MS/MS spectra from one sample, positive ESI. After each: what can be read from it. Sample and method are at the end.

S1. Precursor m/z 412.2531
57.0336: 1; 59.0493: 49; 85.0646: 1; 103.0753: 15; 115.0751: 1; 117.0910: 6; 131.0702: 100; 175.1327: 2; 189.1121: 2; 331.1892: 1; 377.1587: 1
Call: Fragment formulas: 131.0702 C6H11O3+, 103.0753 C5H11O2+, 59.0493 C3H7O+. Likely formula C18H34O9 ([M+NH4]+, ion C18H38NO9+). tR 955 s.

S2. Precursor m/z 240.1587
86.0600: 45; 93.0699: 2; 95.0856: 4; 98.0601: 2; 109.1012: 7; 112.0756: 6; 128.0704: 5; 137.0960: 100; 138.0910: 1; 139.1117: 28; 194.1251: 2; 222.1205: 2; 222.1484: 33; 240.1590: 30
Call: Assigned ions: 222.1484 C13H20NO2+, 139.1117 C9H15O+, 137.0960 C9H13O+, 86.0600 C4H8NO+. Ion formula C13H22NO3+; adduct and structure open. tR 964 s.

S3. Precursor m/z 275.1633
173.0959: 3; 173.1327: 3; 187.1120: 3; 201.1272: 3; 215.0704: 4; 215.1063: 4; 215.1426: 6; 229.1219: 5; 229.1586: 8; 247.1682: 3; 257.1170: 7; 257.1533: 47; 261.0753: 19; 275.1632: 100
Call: Peaks explained: 257.1533 C17H21O2+, 229.1586 C16H21O+. Ion formula C17H23O3+; adduct and structure open. tR 969 s.

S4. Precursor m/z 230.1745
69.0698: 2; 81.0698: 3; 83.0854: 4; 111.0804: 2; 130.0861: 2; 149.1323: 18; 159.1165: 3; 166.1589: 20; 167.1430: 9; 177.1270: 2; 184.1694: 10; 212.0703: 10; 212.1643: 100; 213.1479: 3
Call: Assigned ions: 212.1643 C12H22NO2+, 184.1694 C11H22NO+, 166.1589 C11H20N+, 149.1323 C11H17+. Likely formula C12H23NO3 ([M+H]+, ion C12H24NO3+). tR 970 s.
Candidates for C12H23NO3 [M+H]+, with the chance of each: 21% 12-amino-12-oxododecanoic acid, NC(=O)CCCCCCCCCCC(=O)O (in silico) | 79% other

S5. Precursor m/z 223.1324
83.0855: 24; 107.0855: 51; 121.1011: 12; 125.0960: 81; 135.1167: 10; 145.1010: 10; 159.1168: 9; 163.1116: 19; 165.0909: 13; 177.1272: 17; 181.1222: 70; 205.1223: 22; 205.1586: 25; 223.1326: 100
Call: Fragments: 181.1222 C11H17O2+, 125.0960 C8H13O+, 107.0855 C8H11+. Ion formula C13H19O3+; adduct and structure open. tR 973 s.

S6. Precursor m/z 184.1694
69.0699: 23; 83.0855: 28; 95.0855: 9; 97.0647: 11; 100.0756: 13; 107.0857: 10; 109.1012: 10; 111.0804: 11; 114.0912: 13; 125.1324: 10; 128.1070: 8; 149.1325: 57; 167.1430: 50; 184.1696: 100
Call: Peaks explained: 167.1430 C11H19O+, 149.1325 C11H17+, 114.0912 C6H12NO+, 100.0756 C5H10NO+, 83.0855 C6H11+, 69.0699 C5H9+. Ion formula C11H22NO+; adduct and structure open. tR 973 s.

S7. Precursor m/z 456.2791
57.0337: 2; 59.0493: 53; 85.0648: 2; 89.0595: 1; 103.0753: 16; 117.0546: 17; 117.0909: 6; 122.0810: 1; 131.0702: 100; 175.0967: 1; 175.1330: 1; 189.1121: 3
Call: Assigned ions: 131.0702 C6H11O3+, 117.0909 C6H13O2+, 117.0546 C5H9O3+, 103.0753 C5H11O2+, 59.0493 C3H7O+. Likely formula C20H38O10 ([M+NH4]+, ion C20H42NO10+). tR 974 s.

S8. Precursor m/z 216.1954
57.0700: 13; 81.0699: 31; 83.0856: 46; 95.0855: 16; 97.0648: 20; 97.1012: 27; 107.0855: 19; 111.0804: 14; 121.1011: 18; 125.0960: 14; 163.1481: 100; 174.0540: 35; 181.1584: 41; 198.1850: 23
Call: Fragment formulas: 181.1584 C12H21O+, 163.1481 C12H19+, 83.0856 C6H11+, 81.0699 C6H9+. Ion formula C12H26NO2+; adduct and structure open. tR 984 s.

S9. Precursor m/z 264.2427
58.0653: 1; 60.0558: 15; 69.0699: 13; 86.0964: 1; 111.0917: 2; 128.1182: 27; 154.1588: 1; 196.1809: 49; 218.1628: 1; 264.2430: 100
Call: Fragments: 196.1809 C11H22N3+, 128.1182 C6H14N3+, 69.0699 C5H9+. Likely formula C16H29N3 ([M+H]+, ion C16H30N3+). tR 988 s.
Candidates for C16H29N3 [M+H]+, with the chance of each: 15% 1,2,3-tris(3-methylbut-2-enyl)guanidine, CC(C)=CCN=C(NCC=C(C)C)NCC=C(C)C | 4% CC(C)=CCNC(=N)N(CC=C(C)C)CC=C(C)C (in silico) | 81% other

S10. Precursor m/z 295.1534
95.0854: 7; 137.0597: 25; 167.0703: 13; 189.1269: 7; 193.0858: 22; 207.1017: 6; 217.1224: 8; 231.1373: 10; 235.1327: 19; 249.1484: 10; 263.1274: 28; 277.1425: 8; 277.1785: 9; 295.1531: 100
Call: Assigned ions: 263.1274 C15H19O4+, 235.1327 C14H19O3+, 231.1373 C15H19O2+, 193.0858 C11H13O3+, 167.0703 C9H11O3+, 137.0597 C8H9O2+. Ion formula C16H23O5+; adduct and structure open. tR 989 s.

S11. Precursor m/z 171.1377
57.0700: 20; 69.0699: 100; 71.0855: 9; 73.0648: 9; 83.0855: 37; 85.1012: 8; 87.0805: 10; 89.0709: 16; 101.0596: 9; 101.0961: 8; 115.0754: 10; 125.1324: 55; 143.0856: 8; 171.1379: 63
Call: Likely formula C10H18O2 ([M+H]+, ion C10H19O2+). tR 1002 s.

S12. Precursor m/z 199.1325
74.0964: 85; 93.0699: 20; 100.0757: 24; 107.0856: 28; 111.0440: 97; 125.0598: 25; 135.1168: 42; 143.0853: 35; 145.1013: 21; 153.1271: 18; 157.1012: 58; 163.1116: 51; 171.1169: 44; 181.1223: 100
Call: Fragments: 181.1223 C11H17O2+, 163.1116 C11H15O+, 135.1168 C10H15+, 125.0598 C7H9O2+, 111.0440 C6H7O2+, 107.0856 C8H11+. Ion formula C11H19O3+; adduct and structure open. tR 1004 s.

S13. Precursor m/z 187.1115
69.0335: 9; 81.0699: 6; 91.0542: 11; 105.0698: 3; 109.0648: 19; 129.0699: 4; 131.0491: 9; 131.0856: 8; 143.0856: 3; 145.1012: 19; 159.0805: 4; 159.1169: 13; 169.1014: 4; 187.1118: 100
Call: Ion formula C13H15O+; adduct and structure open. tR 1007 s.

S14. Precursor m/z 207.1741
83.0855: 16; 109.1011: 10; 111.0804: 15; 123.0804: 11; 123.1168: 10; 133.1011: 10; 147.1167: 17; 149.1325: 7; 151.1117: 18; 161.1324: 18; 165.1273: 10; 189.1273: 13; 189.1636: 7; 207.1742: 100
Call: Peaks explained: 161.1324 C12H17+, 151.1117 C10H15O+, 147.1167 C11H15+, 123.0804 C8H11O+, 111.0804 C7H11O+, 83.0855 C6H11+. Ion formula C14H23O+; adduct and structure open. tR 1009 s.
Candidates for C14H22O [M+H]+, with the chance of each: 8% CC(=O)C(C)=CC1C(C)=CCCC1(C)C | 5% alpha-Irone, CC(=O)C=CC1C(C)=CCC(C)C1(C)C | 87% other

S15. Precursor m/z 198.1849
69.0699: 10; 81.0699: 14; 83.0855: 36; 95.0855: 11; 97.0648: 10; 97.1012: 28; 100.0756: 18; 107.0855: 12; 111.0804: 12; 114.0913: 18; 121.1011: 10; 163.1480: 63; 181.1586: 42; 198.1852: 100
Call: Main product ions: 181.1586 C12H21O+, 163.1480 C12H19+, 83.0855 C6H11+. Level 3: related to the [M+H-H2O]+ ion of 12-Hydroxy lauric acid, O=C(O)CCCCCCCCCCCO, with +HN -O (-0.9840 Da). 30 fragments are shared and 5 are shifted. That gives C12H24NO+. Most simply O replaced by NH (such as acid to amide), position undetermined. tR 1018 s.

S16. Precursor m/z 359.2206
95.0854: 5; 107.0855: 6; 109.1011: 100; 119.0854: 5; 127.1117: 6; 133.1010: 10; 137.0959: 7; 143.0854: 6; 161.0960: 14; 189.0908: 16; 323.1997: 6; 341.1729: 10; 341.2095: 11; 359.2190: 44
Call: Peaks explained: 189.0908 C12H13O2+, 109.1011 C8H13+. Ion formula C22H31O4+; adduct and structure open. tR 1024 s.

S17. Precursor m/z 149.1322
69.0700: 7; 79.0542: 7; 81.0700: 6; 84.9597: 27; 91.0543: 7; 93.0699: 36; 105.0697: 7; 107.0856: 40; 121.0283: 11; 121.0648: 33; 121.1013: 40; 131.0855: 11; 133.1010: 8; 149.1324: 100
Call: Fragments: 121.1013 C9H13+, 107.0856 C8H11+. Ion formula C11H17+; adduct and structure open. tR 1030 s.
Candidates for C11H18O [M+H-H2O]+, with the chance of each: 7% undeca-2,4,8-trien-6-ol, CC=CC=CC(O)CC=CCC | 5% 3-[(1S)-4-methylcyclohex-3-en-1-yl]but-2-en-1-ol, CC1=CCC(C(C)=CCO)CC1 | 4% C=CC(C)=CCCC(C)(O)C=C (in silico) | 84% other

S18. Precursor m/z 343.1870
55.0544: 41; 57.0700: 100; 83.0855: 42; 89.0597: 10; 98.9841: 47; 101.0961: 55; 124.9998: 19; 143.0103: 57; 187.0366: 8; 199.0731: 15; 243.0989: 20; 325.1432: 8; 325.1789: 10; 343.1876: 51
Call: Main product ions: 143.0103 C2H8O5P+, 101.0961 C6H13O+, 98.9841 H4O4P+, 83.0855 C6H11+, 57.0700 C4H9+, 55.0544 C4H7+. Likely formula C14H31O7P ([M+H]+, ion C14H32O7P+). Class: Organic phosphoric acids and derivatives. tR 1033 s.
Candidates for C14H31O7P [M+H]+, with the chance of each: 30% bis(2-butoxyethyl) 2-hydroxyethyl phosphate, CCCCOCCOP(=O)(OCCO)OCCOCCCC | 11% CCCCOCCOCCOP(=O)(O)OCCOCCCC (in silico) | 59% other

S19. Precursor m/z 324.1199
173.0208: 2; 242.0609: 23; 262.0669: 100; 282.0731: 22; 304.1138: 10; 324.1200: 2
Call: Fragments: 282.0731 C14H11F3NO2+, 262.0669 C14H10F2NO2+. Flutolanil, C17H16F3NO2, [M+H]+, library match (level 2). SMILES CC(C)Oc1cccc(NC(=O)c2ccccc2C(F)(F)F)c1. tR 1047 s.

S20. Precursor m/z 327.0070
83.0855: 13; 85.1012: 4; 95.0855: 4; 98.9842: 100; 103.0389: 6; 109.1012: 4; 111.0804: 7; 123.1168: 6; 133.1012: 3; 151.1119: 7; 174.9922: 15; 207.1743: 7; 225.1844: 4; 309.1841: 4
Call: Peaks explained: 123.1168 C9H15+, 111.0804 C7H11O+, 85.1012 C6H13+, 83.0855 C6H11+. Ion formula C9H19Cl3O4P+; adduct and structure open. tR 1053 s.

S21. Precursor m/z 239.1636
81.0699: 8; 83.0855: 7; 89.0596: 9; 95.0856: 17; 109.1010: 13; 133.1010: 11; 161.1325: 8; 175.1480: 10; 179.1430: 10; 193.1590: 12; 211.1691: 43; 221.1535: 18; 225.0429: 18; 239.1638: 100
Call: Assigned ions: 221.1535 C14H21O2+, 211.1691 C13H23O2+, 109.1010 C8H13+, 95.0856 C7H11+. Ion formula C14H23O3+; adduct and structure open. tR 1063 s.

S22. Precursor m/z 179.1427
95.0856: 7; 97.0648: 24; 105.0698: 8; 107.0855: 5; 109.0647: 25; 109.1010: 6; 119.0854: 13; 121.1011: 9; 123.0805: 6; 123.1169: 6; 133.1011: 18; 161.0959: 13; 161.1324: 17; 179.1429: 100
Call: Fragments: 109.0647 C7H9O+, 97.0648 C6H9O+. Ion formula C12H19O+; adduct and structure open. tR 1067 s.

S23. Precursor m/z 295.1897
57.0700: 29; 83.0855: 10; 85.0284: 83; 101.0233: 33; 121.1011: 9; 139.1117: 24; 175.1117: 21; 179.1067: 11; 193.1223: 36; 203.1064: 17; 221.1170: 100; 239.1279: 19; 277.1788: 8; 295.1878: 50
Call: Fragments: 221.1170 C13H17O3+, 193.1223 C12H17O2+, 139.1117 C9H15O+, 101.0233 C4H5O3+, 85.0284 C4H5O2+, 57.0700 C4H9+. Likely formula C17H26O4 ([M+H]+, ion C17H27O4+). tR 1070 s.

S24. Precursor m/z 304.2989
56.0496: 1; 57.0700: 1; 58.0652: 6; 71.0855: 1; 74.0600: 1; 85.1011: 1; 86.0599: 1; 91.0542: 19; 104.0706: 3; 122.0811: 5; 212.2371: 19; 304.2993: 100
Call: Peaks explained: 212.2371 C14H30N+, 91.0542 C7H7+, 58.0652 C3H8N+, 57.0700 C4H9+. Benzododecinium, CCCCCCCCCCCC[N+](C)(C)Cc1ccccc1 or a close isomer (C21H38N, [M]+). tR 1083 s.
Candidates for C21H38N [M]+, with the chance of each: 93% Benzododecinium, CCCCCCCCCCCC[N+](C)(C)Cc1ccccc1 | 7% other

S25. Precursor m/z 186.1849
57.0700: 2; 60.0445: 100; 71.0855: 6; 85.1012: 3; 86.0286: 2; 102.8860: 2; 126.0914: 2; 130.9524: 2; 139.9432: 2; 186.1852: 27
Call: Fragments: 71.0855 C5H11+, 60.0445 C2H6NO+. Likely formula C11H23NO ([M+H]+, ion C11H24NO+). tR 1085 s.

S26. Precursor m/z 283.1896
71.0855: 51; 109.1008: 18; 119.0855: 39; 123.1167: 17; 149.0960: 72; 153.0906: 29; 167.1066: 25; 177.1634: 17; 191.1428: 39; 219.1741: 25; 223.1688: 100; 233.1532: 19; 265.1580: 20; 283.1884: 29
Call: Best ion formula, uncertain: C16H27O4+. This ion alone may not settle the call. tR 1086 s.

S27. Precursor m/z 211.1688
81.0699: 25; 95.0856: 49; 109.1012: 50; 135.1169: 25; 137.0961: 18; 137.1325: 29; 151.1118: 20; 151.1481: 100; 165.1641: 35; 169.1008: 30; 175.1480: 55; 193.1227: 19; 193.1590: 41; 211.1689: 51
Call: Assigned ions: 175.1480 C13H19+, 151.1481 C11H19+, 109.1012 C8H13+. Ion formula C13H23O2+; adduct and structure open. tR 1096 s.

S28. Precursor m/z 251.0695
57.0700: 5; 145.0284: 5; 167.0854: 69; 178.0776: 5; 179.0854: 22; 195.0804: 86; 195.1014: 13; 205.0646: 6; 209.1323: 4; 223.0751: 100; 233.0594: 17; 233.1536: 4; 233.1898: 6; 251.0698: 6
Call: Fragment formulas: 233.0594 C16H9O2+, 223.0751 C15H11O2+, 205.0646 C15H9O+, 195.0804 C14H11O+, 179.0854 C14H11+, 167.0854 C13H11+. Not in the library, but it fragments like 1-Hydroxyanthraquinone (O=C1c2ccccc2C(=O)c2c(O)cccc21) offset by +26.0157 = +C2H2. 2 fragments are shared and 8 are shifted. Formula C16H10O3, [M+H]+. Treat the relationship as a lead only. tR 1098 s.

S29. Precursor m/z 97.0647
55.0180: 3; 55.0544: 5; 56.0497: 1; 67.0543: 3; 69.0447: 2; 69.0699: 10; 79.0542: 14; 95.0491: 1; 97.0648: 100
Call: Fragments: 79.0542 C6H7+, 69.0699 C5H9+, 67.0543 C5H7+, 55.0544 C4H7+. Ion formula C6H9O+; adduct and structure open. tR 1106 s.

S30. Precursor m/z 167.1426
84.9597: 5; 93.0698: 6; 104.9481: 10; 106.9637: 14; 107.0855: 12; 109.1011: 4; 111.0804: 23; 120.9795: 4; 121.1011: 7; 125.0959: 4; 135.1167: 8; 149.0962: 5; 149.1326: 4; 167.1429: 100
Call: Likely formula C11H18O ([M+H]+, ion C11H19O+). tR 1108 s.

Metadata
Mass spectrometer: Q Exactive HF
Extract: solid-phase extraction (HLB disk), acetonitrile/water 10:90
Method: LC-HRMS Q Exactive HF, positive mode
Material: river surface water
Setting: river, Luxembourg monitoring
Title: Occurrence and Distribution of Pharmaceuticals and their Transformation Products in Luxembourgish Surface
